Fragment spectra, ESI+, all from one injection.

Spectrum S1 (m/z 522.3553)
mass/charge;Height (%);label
86.097;16.8;C5H12N+
104.107;72.1;C5H14NO+
105.070;6.3;C8H9+
125.000;6.7;C2H6O4P+
184.073;100.0;C5H15NO4P+
504.345;7.7;C26H51NO6P+ (loss of H2O)
522.356;18.3;C26H53NO7P+ precursor
LPC 18:1, C26H52NO7P, [M+H]+; lysophosphatidylcholine by its class-specific fragments. It comes off at 612 s.

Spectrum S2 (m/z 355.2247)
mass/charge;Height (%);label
83.086;19.5;C6H11+
95.086;2.2;
98.984;26.8;H4O4P+
101.096;22.9;C6H13O+
109.101;3.6;
125.000;7.6;C2H6O4P+
143.011;16.5;C2H8O5P+
149.096;2.2;
199.073;100.0;C6H16O5P+ (loss of C10H20O)
255.136;26.6;C10H24O5P+ (loss of C6H12O)
299.162;12.8;C12H28O6P+ (loss of C4H8)
324.326;5.8;
355.226;9.6;C16H36O6P+ precursor
C16H36O6P+; most likely C16H35O6P as [M+H]+. No structure assigned. Class: Organic phosphoric acids and derivatives. Estimated probability 0.98. It comes off at 617 s.
Structure candidates for C16H35O6P [M+H]+, most likely first: CCCCOCCOP(=O)(OCCCC)OCCOCCCC (in silico) (22%); not listed (78%)

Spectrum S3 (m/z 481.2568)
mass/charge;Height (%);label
81.070;18.4;C6H9+
83.086;7.1;C6H11+
93.070;2.5;
95.086;21.4;C7H11+
97.101;3.9;
98.984;3.5;
109.101;12.0;C8H13+
119.086;2.6;
123.117;4.8;C9H15+
129.055;2.5;
133.101;2.7;
155.010;4.3;C3H8O5P+
309.243;100.0;C19H33O3+ (loss of C3H9O6P)
445.235;2.5;
[M+H]+ of LPG 16:2, C22H41O9P. Estimated probability 0.91. It comes off at 615 s.

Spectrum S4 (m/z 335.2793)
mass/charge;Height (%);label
79.055;4.8;C6H7+
81.070;6.4;C6H9+
85.101;21.4;C6H13+
89.060;100.0;
93.070;8.1;C7H9+
95.086;6.7;C7H11+
107.070;5.9;C4H11O3+
107.086;5.3;C8H11+
133.086;44.5;
151.096;7.9;C6H15O4+ (loss of C12H24O)
177.113;7.9;
195.123;39.5;C8H19O5+ (loss of C10H20)
219.138;6.8;
317.211;6.4;
C18H39O5+; most likely C18H38O5 as [M+H]+. No structure assigned. Class: Organooxygen compounds. Estimated probability 0.96. It comes off at 615 s.
Structure candidates for C18H38O5 [M+H]+, most likely first: 2-[2-[2-(2-decoxyethoxy)ethoxy]ethoxy]ethanol, CCCCCCCCCCOCCOCCOCCOCCO (30%); 2-[2-[2-[2-(3-methylnonoxy)ethoxy]ethoxy]ethoxy]ethanol, CCCCCCC(C)CCOCCOCCOCCOCCO (7%); 2-[2-[2-[2-(8-methylnonoxy)ethoxy]ethoxy]ethoxy]ethanol, CC(C)CCCCCCCOCCOCCOCCOCCO (6%); 2-[2-[2-[2-(7-methylnonoxy)ethoxy]ethoxy]ethoxy]ethanol, CCC(C)CCCCCCOCCOCCOCCOCCO (3%); not listed (54%)

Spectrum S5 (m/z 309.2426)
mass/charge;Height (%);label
81.070;33.5;C6H9+
83.086;12.1;C6H11+
85.101;21.3;C6H13+
86.105;10.2;
89.060;100.0;
90.063;35.0;
95.086;34.6;C7H11+
109.101;17.9;C8H13+
133.086;23.8;
134.089;13.9;
151.097;68.3;
152.100;43.2;
292.257;38.4;
309.243;48.2;C19H33O3+ precursor
Composition C19H33O3+; not identified further. Estimated probability 1.00. It comes off at 616 s.

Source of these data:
Source given for the study: Ocean Environmental Samples
Mass spectrometer: Q Exactive
Method: Q Exactive
Dataset: 220420 EcoHABMBARI0421 EnvMetabOrbi
